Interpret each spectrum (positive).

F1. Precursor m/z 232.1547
strong (>30%): 119.0855 [C9H11+] 137.0960 [C9H13O+ (C2H9NO3 lost)] 165.0910 [C10H13O2+ (CH9NO2 lost)] 197.1172 [C11H17O3+ (H2O + NH3 lost)] 201.1120 [C10H17O4+ (CH5N lost)] 215.1278 [C11H19O4+ (NH3 lost)]
medium (5-30%): 91.0540 [C7H7+] 95.0854 [C7H11+] 101.0232 [C4H5O3+] 109.1011 [C8H13+] 147.0805 [C10H11O+ (CH11NO3 lost)] 183.1012 [C10H15O3+ (CH7NO lost)]
weak (<5%): 93.0697 [C7H9+] 155.1064 [C9H15O2+ (C2H7NO2 lost)]
Annotation: The ion is C11H22NO4+. Confidence 1.00. Observed at 6.9 min.

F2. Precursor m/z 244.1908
strong (>30%): 180.1746 [C12H22N+ (CH2O2 + H2O lost)] 226.1802 [C13H24NO2+ (H2O lost)]
medium (5-30%): 81.0700 [C6H9+] 83.0856 [C6H11+] 95.0855 [C7H11+] 97.1012 [C7H13+] 107.0855 [C8H11+] 121.1011 [C9H13+] 163.1481 [C12H19+ (CH7NO3 lost)] 181.1586 [C12H21O+ (CH5NO2 lost)] 208.1695 [C13H22NO+ (2 H2O lost)]
weak (<5%): 93.0699 173.1325 [C13H17+ (H9NO3 lost)] 198.1850 [C12H24NO+ (CH2O2 lost)]
Annotation: C13H26NO3+; most likely C13H25NO3 as [M+H]+. No structure assigned. Class: Fatty Acyls. Confidence 0.99. Observed at 7.4 min.
Possible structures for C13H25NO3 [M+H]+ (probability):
- 13-amino-13-oxotridecanoic acid, NC(=O)CCCCCCCCCCCC(=O)O (in silico), p=21%
- not listed, p=79%

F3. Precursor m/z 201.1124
strong (>30%): 123.0804 [C8H11O+ (C2H6O3 lost)] 151.0753 [C9H11O2+ (CH6O2 lost)]
medium (5-30%): 79.0544 [C6H7+] 81.0700 [C6H9+] 95.0855 [C7H11+] 105.0698 [C8H9+ (C2H8O4 lost)] 133.0647 [C9H9O+ (CH8O3 lost)] 183.1015 [C10H15O3+ (H2O lost)]
weak (<5%): 141.0910 169.0860
Annotation: The ion is C10H17O4+. Confidence 1.00. Observed at 5.8 min.

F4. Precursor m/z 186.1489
strong (>30%): 95.0855 [C7H11+ (C3H9NO2 lost)] 109.1011 [C8H13+ (C2H7NO2 lost)] 119.0855 [C9H11+ (CH9NO2 lost)] 137.0960 [C9H13O+ (CH7NO lost)] 154.1226 [C9H16NO+ (CH4O lost)] 186.1488 [precursor]
medium (5-30%): 81.0700 [C6H9+] 91.0542 [C7H7+ (C3H13NO2 lost)] 93.0699 [C7H9+ (C3H11NO2 lost)] 112.1120 [C7H14N+ (C3H6O2 lost)] 134.0963 [C9H12N+ (CH8O2 lost)] 136.1120 [C9H14N+ (CH6O2 lost)]
weak (<5%): 79.0544 [C6H7+] 86.0601 95.0491 100.0757 [C5H10NO+ (C5H10O lost)] 109.0647 112.0756 124.1120 [C8H14N+ (C2H6O2 lost)] 169.1223
Annotation: The ion is C10H20NO2+. Confidence 1.00. Observed at 5.8 min.

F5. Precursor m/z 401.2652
strong (>30%): 210.1489 [C12H20NO2+]
medium (5-30%): 100.1121 [C6H14N+] 111.0441 [C6H7O2+] 128.0706 [C6H10NO2+] 140.0706 [C7H10NO2+] 182.1540 [C11H20NO+] 227.1757 [C12H23N2O2+] 228.1595 [C12H22NO3+] 242.1751 [C13H24NO3+] 259.2015 [C13H27N2O3+] 337.2120 [C18H29N2O4+ (C2H8O2 lost)] 369.2386 [C19H33N2O5+ (CH4O lost)] 401.2647 [precursor]
weak (<5%): 83.0857 209.1649 [C12H21N2O+]
Annotation: C20H37N2O6+; most likely C20H36N2O6 as [M+H]+. No structure assigned. Class: Fatty Acyls. Confidence 1.00. Observed at 6.3 min.
Possible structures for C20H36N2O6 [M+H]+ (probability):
- COC(=O)CCCCC(=O)NCCCCCCNC(=O)CCCCC(=O)OC, p=24%
- O=C(O)CCCCCC(=O)NCCCCCCNC(=O)CCCCCC(=O)O, p=3%
- not listed, p=73%

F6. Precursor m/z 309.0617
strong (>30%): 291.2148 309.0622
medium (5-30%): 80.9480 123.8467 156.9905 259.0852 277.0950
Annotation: Unknown. Observed at 7.1 min.

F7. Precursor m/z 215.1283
strong (>30%): 119.0855 [C9H11+ (C2H8O4 lost)] 137.0960 [C9H13O+ (C2H6O3 lost)] 165.0910 [C10H13O2+ (CH6O2 lost)] 201.1120 [C10H17O4+ (CH2 lost)]
medium (5-30%): 91.0542 [C7H7+] 93.0699 [C7H9+] 95.0855 [C7H11+] 101.0233 [C4H5O3+] 109.1011 [C8H13+] 147.0804 [C10H11O+ (CH8O3 lost)] 183.1017 [C10H15O3+ (CH4O lost)] 197.1171 [C11H17O3+ (H2O lost)]
weak (<5%): 123.0805 155.1066 [C9H15O2+ (C2H4O2 lost)]
Annotation: The ion is C11H19O4+. Confidence 1.00. Observed at 6.9 min.

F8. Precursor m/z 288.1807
strong (>30%): 114.0914 [C6H12NO+] 224.1283 [C12H18NO3+ (C2H8O2 lost)] 256.1543 [C13H22NO4+ (CH4O lost)]
medium (5-30%): 96.0808 [C6H10N+] 111.0441 [C6H7O2+] 129.0910 [C7H13O2+] 146.1176 [C7H16NO2+] 178.1227 [C11H16NO+] 206.1177 [C12H16NO2+ (C2H10O3 lost)] 228.1595 [C12H22NO3+ (C2H4O2 lost)] 288.1802 [precursor]
weak (<5%): 97.0648 115.0754 [C6H11O2+] 129.0547 143.0703 180.1384 [C11H18NO+]
Annotation: C14H26NO5+; most likely C14H25NO5 as [M+H]+. No structure assigned. Class: Fatty Acyls. Confidence 1.00. Observed at 6.1 min.
Possible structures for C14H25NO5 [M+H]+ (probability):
- COC(=O)CCCCCNC(=O)CCCCCC(=O)O (in silico), p=10%
- COC(=O)CCCCCNC(=O)CCCCC(=O)OC (in silico), p=5%
- not listed, p=85%

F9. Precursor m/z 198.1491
strong (>30%): 170.1539 [C10H20NO+ (CO lost)]
medium (5-30%): 88.1120 [C5H14N+] 91.0542 [C7H7+] 198.1487 [precursor]
weak (<5%): 85.0647 152.1434
Annotation: The ion is C11H20NO2+. Confidence 1.00. Observed at 5.7 min.

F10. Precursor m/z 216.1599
strong (>30%): 170.1538 [C10H20NO+ (CH2O2 lost)] 198.1487 [C11H20NO2+ (H2O lost)]
medium (5-30%): 88.1121 [C5H14N+] 114.0913 [C6H12NO+]
weak (<5%): 85.0649 [C5H9O+] 152.1432 198.1857
Annotation: C11H22NO3+; most likely C11H21NO3 as [M+H]+. No structure assigned. Class: Fatty Acyls. Confidence 1.00. Observed at 5.7 min.
Possible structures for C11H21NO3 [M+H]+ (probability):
- 6-oxo-6-(pentylamino)hexanoic acid, CCCCCNC(=O)CCCCC(=O)O, p=39%
- 6-(3-methylbutylamino)-6-oxohexanoic acid, CC(C)CCNC(=O)CCCCC(=O)O, p=19%
- 6-(2-methylbutylamino)-6-oxohexanoic acid, CCC(C)CNC(=O)CCCCC(=O)O, p=9%
- not listed, p=33%

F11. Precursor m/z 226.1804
strong (>30%): 163.1481 [C12H19+ (CH5NO2 lost)] 180.1746 [C12H22N+ (CH2O2 lost)] 226.1802 [precursor]
medium (5-30%): 79.0544 [C6H7+] 81.0700 [C6H9+] 83.0856 [C6H11+] 93.0698 [C7H9+] 95.0855 [C7H11+] 97.0648 [C6H9O+] 97.1012 [C7H13+] 100.0756 [C5H10NO+] 107.0854 [C8H11+] 109.1012 [C8H13+] 111.0804 [C7H11O+] 114.0912 [C6H12NO+] 121.1011 [C9H13+] 124.1120 [C8H14N+] 173.1324 [C13H17+ (2 H2O + NH3 lost)] 181.1586 [C12H21O+ (CH3NO lost)] 190.1590 [C13H20N+ (2 H2O lost)] 198.1852 208.1694 [C13H22NO+ (H2O lost)]
Annotation: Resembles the [M+H-H2O]+ spectrum of Brassylic acid (O=C(O)CCCCCCCCCCCC(=O)O, m/z 227.1642); the precursor differs by +HN -O. (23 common, 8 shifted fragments) That gives C13H24NO2+. Reads as O replaced by NH (such as acid to amide). The link is tentative. Observed at 7.4 min.

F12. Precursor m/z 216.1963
strong (>30%): 198.1851 [C12H24NO+ (H2O lost)] 216.1958 [precursor]
medium (5-30%): 86.0601 [C4H8NO+] 100.0757 [C5H10NO+] 124.0838 152.0787 170.1539 [C10H20NO+ (C2H6O lost)] 198.1486
Annotation: C12H26NO2+; most likely C12H25NO2 as [M+H]+. No structure assigned. Confidence 0.94. Observed at 5.7 min.

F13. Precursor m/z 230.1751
strong (>30%): 135.1167 [C10H15+ (C2H9NO3 lost)] 198.1487 [C11H20NO2+ (CH4O lost)]
medium (5-30%): 93.0698 [C7H9+] 97.0648 [C6H9O+] 107.0854 [C8H11+] 152.1433 [C10H18N+ (C2H6O3 lost)] 153.1273 [C10H17O+ (C2H7NO2 lost)] 163.1116 [C11H15O+ (CH9NO2 lost)] 170.1538 [C10H20NO+ (C2H4O2 lost)] 180.1382 [C11H18NO+ (CH6O2 lost)]
weak (<5%): 79.0545 81.0700 95.0854 121.1010 145.1011
Annotation: C12H24NO3+; most likely C12H23NO3 as [M+H]+. No structure assigned. Class: Fatty Acyls. Confidence 1.00. Observed at 7.4 min.

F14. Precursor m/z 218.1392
strong (>30%): 123.0803 [C8H11O+ (C2H9NO3 lost)] 151.0753 [C9H11O2+ (CH9NO2 lost)]
medium (5-30%): 95.0855 [C7H11+] 105.0699 [C8H9+] 169.0859 [C9H13O3+ (CH7NO lost)] 183.1015 [C10H15O3+ (H2O + NH3 lost)] 201.1120 [C10H17O4+ (NH3 lost)]
weak (<5%): 81.0699 133.0648 141.0909 [C8H13O2+ (C2H7NO2 lost)] 187.0964 [C9H15O4+ (CH5N lost)]
Annotation: The ion is C10H20NO4+. Confidence 1.00. Observed at 5.8 min.

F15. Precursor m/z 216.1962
strong (>30%): 83.0856 [C6H11+] 97.1012 [C7H13+] 107.0855 [C8H11+] 163.1481 [C12H19+ (2 H2O + NH3 lost)] 181.1587 [C12H21O+ (H2O + NH3 lost)]
medium (5-30%): 81.0700 [C6H9+] 85.0648 [C5H9O+] 93.0698 [C7H9+] 95.0855 [C7H11+] 97.0647 [C6H9O+] 100.0756 [C5H10NO+] 109.1011 [C8H13+] 111.0804 [C7H11O+] 121.1012 [C9H13+ (C3H13NO2 lost)] 123.1168 [C9H15+ (C3H11NO2 lost)] 125.0960 135.1166 [C10H15+ (C2H11NO2 lost)] 139.1119 [C9H15O+ (C3H11NO lost)] 198.1852 [C12H24NO+ (H2O lost)] 216.1959 [precursor]
weak (<5%): 87.9770 114.0914 [C6H12NO+]
Annotation: The ion is C12H26NO2+. Confidence 1.00. Observed at 6.8 min.

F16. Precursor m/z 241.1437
strong (>30%): 81.0700 [C6H9+] 121.0649 [C8H9O+] 159.1167 [C12H15+ (CH6O4 lost)] 177.1276 [C12H17O+ (CH2O2 + H2O lost)] 187.1120 [C13H15O+ (3 H2O lost)] 205.1221 [C13H17O2+ (2 H2O lost)] 241.1431 [precursor]
medium (5-30%): 79.0543 [C6H7+] 91.0542 [C7H7+] 93.0700 [C7H9+] 95.0856 [C7H11+] 97.0648 [C6H9O+] 107.0488 [C7H7O+] 107.0852 [C8H11+] 111.0439 [C6H7O2+] 133.1012 [C10H13+] 135.1168 [C10H15+] 145.1012 [C11H13+ (C2H8O4 lost)] 169.1011 [C13H13+ (H8O4 lost)] 181.0473 195.1377 [C12H19O2+ (CH2O2 lost)] 223.1340 [C13H19O3+ (H2O lost)]
Annotation: C13H21O4+; most likely C13H20O4 as [M+H]+. No structure assigned. Confidence 0.79. Observed at 7.5 min.

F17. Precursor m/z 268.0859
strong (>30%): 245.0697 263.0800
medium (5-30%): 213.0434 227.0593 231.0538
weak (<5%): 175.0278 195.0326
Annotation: Unknown. Observed at 6.1 min.

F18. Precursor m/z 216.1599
strong (>30%): 156.1384 [C9H18NO+ (C2H4O2 lost)] 184.1332 [C10H18NO2+ (CH4O lost)]
medium (5-30%): 86.0601 [C4H8NO+] 88.1121 [C5H14N+] 101.0597 [C5H9O2+] 129.0546 [C6H9O3+ (C5H13N lost)]
weak (<5%): 114.0549 [C5H8NO2+]
Annotation: C11H22NO3+; most likely C11H21NO3 as [M+H]+. No structure assigned. Confidence 1.00. Observed at 6.6 min.

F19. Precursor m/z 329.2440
strong (>30%): 114.0914 [C6H12NO+] 170.1538 [C10H20NO+] 198.1488 [C11H20NO2+] 329.2430 [precursor]
medium (5-30%): 80.9480 88.1122 [C5H14N+]
weak (<5%): 242.1379
Annotation: C17H33N2O4+; most likely C17H32N2O4 as [M+H]+. No structure assigned. Class: Fatty Acyls. Confidence 0.99. Observed at 6.1 min.
Possible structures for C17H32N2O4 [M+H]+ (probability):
- CCCCCNC(=O)CCCCC(=O)NCCCCCC(=O)O (in silico), p=21%
- not listed, p=79%

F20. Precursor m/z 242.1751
strong (>30%): 182.1539 [C11H20NO+ (C2H4O2 lost)] 210.1488 [C12H20NO2+ (CH4O lost)]
medium (5-30%): 100.1120 [C6H14N+] 242.1750 [precursor]
Annotation: C13H24NO3+; most likely C13H23NO3 as [M+H]+. No structure assigned. Confidence 0.99. Observed at 7.1 min.

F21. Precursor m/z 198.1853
strong (>30%): 91.0543 [C7H7+] 163.1482 [C12H19+ (H2O + NH3 lost)] 198.1851 [precursor]
medium (5-30%): 81.0699 [C6H9+] 83.0855 [C6H11+] 86.0601 [C4H8NO+] 93.0700 [C7H9+] 95.0857 [C7H11+] 97.1013 [C7H13+] 100.0756 [C5H10NO+ (C7H14 lost)] 107.0855 [C8H11+ (C4H13NO lost)] 111.0800 [C7H11O+ (C5H13N lost)] 135.1164 [C10H15+ (C2H9NO lost)] 170.1544 [C10H20NO+ (C2H4 lost)] 181.1007 181.1593 [C12H21O+ (NH3 lost)]
weak (<5%): 109.1013 114.0918 [C6H12NO+ (C6H12 lost)] 114.1262 125.8622 185.7798
Annotation: The ion is C12H24NO+. Confidence 0.99. Observed at 7.4 min.

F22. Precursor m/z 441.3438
strong (>30%): 170.1539 [C10H20NO+] 198.1488 [C11H20NO2+] 210.1488 [C12H20NO2+] 424.3171 [C23H42N3O4+ (NH3 lost)] 441.3444 [precursor]
medium (5-30%): 88.1120 [C5H14N+] 100.1121 [C6H14N+] 111.0440 [C6H7O2+] 128.0704 [C6H10NO2+] 182.1536 [C11H20NO+] 209.1646 [C12H21N2O+] 227.1755 [C12H23N2O2+] 228.1597 [C12H22NO3+] 244.2013 [C12H26N3O2+] 297.2526 [C17H33N2O2+] 314.2796 [C17H36N3O2+] 336.2269 337.2122 354.2388 [C18H32N3O4+ (C5H13N lost)] 423.3308 [C23H43N4O3+ (H2O lost)]
weak (<5%): 80.9480 82.0653
Annotation: C23H45N4O4+; most likely C23H44N4O4 as [M+H]+. No structure assigned. Confidence 0.98. Observed at 5.8 min.

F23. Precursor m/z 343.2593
strong (>30%): 114.0913 [C6H12NO+] 170.1538 [C10H20NO+] 198.1487 [C11H20NO2+] 343.2590 [precursor]
medium (5-30%): 88.1121 [C5H14N+] 96.0807 [C6H10N+] 129.0909 [C7H13O2+] 178.1226 [C11H16NO+] 206.1177 224.1281 228.1596 [C12H22NO3+] 256.1542 [C13H22NO4+ (C5H13N lost)]
weak (<5%): 85.0648 146.1172 180.1381
Annotation: C18H35N2O4+; most likely C18H34N2O4 as [M+H]+. No structure assigned. Confidence 1.00. Observed at 7.3 min.
Possible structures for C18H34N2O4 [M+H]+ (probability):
- CCCCCNC(=O)CCCCC(=O)NCCCCCC(=O)OC (in silico), p=18%
- not listed, p=82%

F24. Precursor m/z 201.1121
strong (>30%): 95.0855 [C7H11+] 123.0803 [C8H11O+ (C2H6O3 lost)] 151.0753 [C9H11O2+ (CH6O2 lost)] 159.1015 [C8H15O3+ (C2H2O lost)]
medium (5-30%): 79.0543 [C6H7+] 81.0700 [C6H9+] 105.0699 [C8H9+ (C2H8O4 lost)] 133.0647 [C9H9O+ (CH8O3 lost)] 141.0908 [C8H13O2+ (C2H4O2 lost)] 169.0859 [C9H13O3+ (CH4O lost)]
weak (<5%): 80.9480 131.9743
Annotation: Tentative composition C10H17O4+. May be an in-source fragment. Confidence 0.86. Observed at 6.7 min.

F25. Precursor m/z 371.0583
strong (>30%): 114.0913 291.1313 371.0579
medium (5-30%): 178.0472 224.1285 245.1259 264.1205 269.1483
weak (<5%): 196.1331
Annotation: Not annotated. Observed at 6.4 min.

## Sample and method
Acquired on: Q Exactive
Run type: blank
Method: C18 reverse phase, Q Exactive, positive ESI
Project: Lab ETNP 2017 and 2018
Tags: DOM, marine metabolomes
Repository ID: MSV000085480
